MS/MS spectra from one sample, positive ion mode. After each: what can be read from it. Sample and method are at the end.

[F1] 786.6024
786.600 100.0% = C44H85NO8P+ (precursor);
184.073 23.9% = C5H15NO4P+;
219.173 7.8% = C15H23O+;
768.589 7.2% = C44H83NO7P+ loss of H2O;
220.177 6.2%;
185.077 2.2%;
727.491 1.9%;
221.181 1.5%;
597.486 1.4% = C32H70O7P+;
645.492 1.3%;
603.517 1.3%;
728.595 1.1% = C42H83NO6P+ loss of C2H2O2;
776.525 1.1%
Annotation?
Lipid: PC 36:2 (C44H84NO8P, [M+H]+). RT 5.6 min.

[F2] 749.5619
749.559 100.0% = C41H79N2NaO6P+ (precursor);
690.484 26.6% = C38H70NNaO6P+ loss of C3H9N;
566.491 20.5%
Identity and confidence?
Ion C41H79N2NaO6P+, likely [M+Na]+ of C41H79N2O6P; structure open. Likely class: Sphingolipids. Confidence 0.99. RT 5.6 min.

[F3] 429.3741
429.373 100.0% = C29H49O2+ (precursor);
165.091 58.3% = C10H13O2+;
163.112 11.7% = C11H15O+;
205.122 9.0% = C13H17O2+;
191.107 7.1% = C12H15O2+;
177.091 6.9% = C11H13O2+;
149.096 6.5% = C10H13O+;
219.138 5.4% = C14H19O2+;
175.112 3.7% = C12H15O+;
411.363 3.7% = C29H47O+ loss of H2O;
401.342 3.7% = C27H45O2+ loss of C2H4;
201.128 2.9% = C14H17O+;
137.096 2.6% = C9H13O+;
233.154 2.5% = C15H21O2+;
303.233 2.3% = C20H31O2+
Annotation?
Ion formula C29H49O2+; adduct and structure open. Likely class: Prenol lipids. Confidence 0.99. RT 5.5 min.

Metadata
This injection: run type: pooled QC
Dataset: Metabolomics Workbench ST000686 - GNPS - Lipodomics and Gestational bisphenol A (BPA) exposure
